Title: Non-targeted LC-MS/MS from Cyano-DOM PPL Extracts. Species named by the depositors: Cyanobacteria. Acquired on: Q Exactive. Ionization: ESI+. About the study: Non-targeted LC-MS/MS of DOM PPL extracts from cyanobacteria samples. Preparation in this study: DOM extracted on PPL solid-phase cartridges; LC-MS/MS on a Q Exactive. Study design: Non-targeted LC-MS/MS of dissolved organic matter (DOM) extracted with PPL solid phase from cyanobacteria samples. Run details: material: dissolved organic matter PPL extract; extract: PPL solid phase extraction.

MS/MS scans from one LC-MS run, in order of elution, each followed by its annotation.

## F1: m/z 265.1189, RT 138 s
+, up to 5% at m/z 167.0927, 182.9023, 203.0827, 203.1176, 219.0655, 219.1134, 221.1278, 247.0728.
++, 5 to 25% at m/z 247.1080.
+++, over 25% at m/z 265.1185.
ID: Composition C13H17N2O4+; not identified further.
Fragment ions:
m/z 265.1185 C13H17N2O4+ precursor
m/z 247.1080 C13H15N2O3+ (loss of H2O)
m/z 221.1278 C12H17N2O2+ (loss of CO2)
m/z 219.1134 C12H15N2O2+ (loss of CH2O2)
m/z 219.0655 C12H11O4+ (loss of CH6N2)
m/z 203.1176 C12H15N2O+ (loss of CH2O3)
m/z 203.0827 C11H11N2O2+ (loss of C2H6O2)

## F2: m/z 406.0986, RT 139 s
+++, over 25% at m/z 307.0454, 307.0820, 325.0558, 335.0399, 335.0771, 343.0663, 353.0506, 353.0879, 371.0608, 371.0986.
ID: C15H20NO12+; most likely C15H16O12 as [M+NH4]+. No structure assigned. Class: Carboxylic acids and derivatives.
Fragment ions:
m/z 371.0608 C15H15O11+ (loss of H2O + NH3)
m/z 353.0506 C15H13O10+ (loss of 2 H2O + NH3)
m/z 343.0663 C14H15O10+ (loss of CH5NO2)
m/z 335.0399 C15H11O9+ (loss of H9NO3)
m/z 325.0558 C14H13O9+ (loss of CH7NO3)
m/z 307.0454 C14H11O8+ (loss of CH9NO4)

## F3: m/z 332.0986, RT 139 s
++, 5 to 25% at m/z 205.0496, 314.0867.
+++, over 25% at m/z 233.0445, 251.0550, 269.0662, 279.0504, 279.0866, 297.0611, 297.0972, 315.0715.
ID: Composition C13H18NO9+; not identified further.
Fragment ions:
m/z 315.0715 C13H15O9+ (loss of NH3)
m/z 314.0867 C13H16NO8+ (loss of H2O)
m/z 297.0611 C13H13O8+ (loss of H2O + NH3)
m/z 279.0504 C13H11O7+ (loss of 2 H2O + NH3)
m/z 269.0662 C12H13O7+ (loss of CH5NO2)
m/z 251.0550 C12H11O6+ (loss of CH7NO3)
m/z 233.0445 C12H9O5+ (loss of CH9NO4)
m/z 205.0496 C11H9O4+ (loss of C2H9NO5)

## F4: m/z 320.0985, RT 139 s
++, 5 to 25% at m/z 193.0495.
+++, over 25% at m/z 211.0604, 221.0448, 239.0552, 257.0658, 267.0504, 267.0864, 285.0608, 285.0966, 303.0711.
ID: C12H18NO9+; most likely C12H14O9 as [M+NH4]+. No structure assigned.
Fragment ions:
m/z 303.0711 C12H15O9+ (loss of NH3)
m/z 285.0608 C12H13O8+ (loss of H2O + NH3)
m/z 267.0504 C12H11O7+ (loss of 2 H2O + NH3)
m/z 257.0658 C11H13O7+ (loss of CH5NO2)
m/z 239.0552 C11H11O6+ (loss of CH7NO3)
m/z 221.0448 C11H9O5+ (loss of CH9NO4)
m/z 211.0604 C10H11O5+ (loss of C2H7NO4)
m/z 193.0495 C10H9O4+ (loss of C2H9NO5)

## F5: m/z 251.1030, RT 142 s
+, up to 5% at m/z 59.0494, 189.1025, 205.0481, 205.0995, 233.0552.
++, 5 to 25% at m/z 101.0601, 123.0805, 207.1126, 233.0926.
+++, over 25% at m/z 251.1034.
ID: C12H15N2O4+; most likely C12H14N2O4 as [M+H]+. No structure assigned.
Fragment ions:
m/z 251.1034 C12H15N2O4+ precursor
m/z 233.0926 C12H13N2O3+ (loss of H2O)
m/z 207.1126 C11H15N2O2+ (loss of CO2)
m/z 189.1025 C11H13N2O+ (loss of CH2O3)
m/z 123.0805 C8H11O+ (loss of C4H4N2O3)
m/z 101.0601 C5H9O2+ (loss of C7H6N2O2)
m/z 59.0494 C3H7O+ (loss of C9H8N2O3)

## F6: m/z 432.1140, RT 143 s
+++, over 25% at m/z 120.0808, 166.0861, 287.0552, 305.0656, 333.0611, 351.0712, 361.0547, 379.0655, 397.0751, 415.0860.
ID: Composition C17H22NO12+; not identified further.
Fragment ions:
m/z 415.0860 C17H19O12+ (loss of NH3)
m/z 397.0751 C17H17O11+ (loss of H2O + NH3)
m/z 379.0655 C17H15O10+ (loss of 2 H2O + NH3)
m/z 361.0547 C17H13O9+ (loss of H9NO3)
m/z 351.0712 C16H15O9+ (loss of CH7NO3)
m/z 333.0611 C16H13O8+ (loss of CH9NO4)
m/z 305.0656 C15H13O7+ (loss of C2H9NO5)
m/z 287.0552 C15H11O6+ (loss of C2H11NO6)
m/z 166.0861 C9H12NO2+

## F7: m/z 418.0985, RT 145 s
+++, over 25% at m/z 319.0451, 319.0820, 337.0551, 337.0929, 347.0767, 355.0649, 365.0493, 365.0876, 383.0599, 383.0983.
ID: C16H20NO12+; most likely C16H16O12 as [M+NH4]+. No structure assigned.
Fragment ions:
m/z 383.0599 C16H15O11+ (loss of H2O + NH3)
m/z 365.0493 C16H13O10+ (loss of 2 H2O + NH3)
m/z 355.0649 C15H15O10+ (loss of CH5NO2)
m/z 337.0551 C15H13O9+ (loss of CH7NO3)
m/z 319.0451 C15H11O8+ (loss of CH9NO4)

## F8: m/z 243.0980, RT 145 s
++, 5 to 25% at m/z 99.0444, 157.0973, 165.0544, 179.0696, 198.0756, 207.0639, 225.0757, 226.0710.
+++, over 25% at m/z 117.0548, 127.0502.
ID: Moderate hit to Thymidine, Cc1cn(C2CC(O)C(CO)O2)c(=O)nc1O; C10H14N2O5 as [M+H]+. The formula is firmer than the structure. Belongs to Nucleosides, nucleotides, and analogues / Pyrimidine nucleosides.
Fragment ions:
m/z 127.0502 C5H7N2O2+ (loss of C5H8O3)
m/z 117.0548 C5H9O3+ (loss of C5H6N2O2)
m/z 99.0444 C5H7O2+ (loss of C5H8N2O3)

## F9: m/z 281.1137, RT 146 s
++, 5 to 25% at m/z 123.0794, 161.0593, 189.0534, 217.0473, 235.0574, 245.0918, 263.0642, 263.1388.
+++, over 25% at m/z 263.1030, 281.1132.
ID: Composition C13H17N2O5+; not identified further.
Fragment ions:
m/z 281.1132 C13H17N2O5+ precursor
m/z 263.1030 C13H15N2O4+ (loss of H2O)
m/z 245.0918 C13H13N2O3+ (loss of 2 H2O)
m/z 161.0593 C10H9O2+ (loss of C3H8N2O3)

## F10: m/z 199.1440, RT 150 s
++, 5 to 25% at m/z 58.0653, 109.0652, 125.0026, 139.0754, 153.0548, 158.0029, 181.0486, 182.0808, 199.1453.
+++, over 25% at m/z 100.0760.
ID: Composition C10H19N2O2+; not identified further.
Fragment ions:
m/z 199.1453 C10H19N2O2+ precursor
m/z 139.0754 C8H11O2+ (loss of C2H8N2)
m/z 109.0652 C7H9O+ (loss of C3H10N2O)
m/z 100.0760 C5H10NO+ (loss of C5H9NO)
m/z 58.0653 C3H8N+ (loss of C7H11NO2)

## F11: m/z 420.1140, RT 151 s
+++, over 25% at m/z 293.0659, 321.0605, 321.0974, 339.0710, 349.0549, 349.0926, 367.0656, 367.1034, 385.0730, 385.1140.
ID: C16H22NO12+; most likely C16H18O12 as [M+NH4]+. No structure assigned.
Fragment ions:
m/z 367.0656 C16H15O10+ (loss of 2 H2O + NH3)
m/z 349.0549 C16H13O9+ (loss of H9NO3)
m/z 339.0710 C15H15O9+ (loss of CH7NO3)
m/z 321.0605 C15H13O8+ (loss of CH9NO4)
m/z 293.0659 C14H13O7+ (loss of C2H9NO5)

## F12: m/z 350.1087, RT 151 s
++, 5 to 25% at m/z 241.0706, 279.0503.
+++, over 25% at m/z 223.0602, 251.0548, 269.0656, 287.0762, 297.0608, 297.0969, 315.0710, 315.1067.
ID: C13H20NO10+; most likely C13H16O10 as [M+NH4]+. No structure assigned.
Fragment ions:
m/z 315.0710 C13H15O9+ (loss of H2O + NH3)
m/z 297.0608 C13H13O8+ (loss of 2 H2O + NH3)
m/z 287.0762 C12H15O8+ (loss of CH5NO2)
m/z 279.0503 C13H11O7+ (loss of H9NO3)
m/z 269.0656 C12H13O7+ (loss of CH7NO3)
m/z 251.0548 C12H11O6+ (loss of CH9NO4)
m/z 241.0706 C11H13O6+ (loss of C2H7NO4)
m/z 223.0602 C11H11O5+ (loss of C2H9NO5)
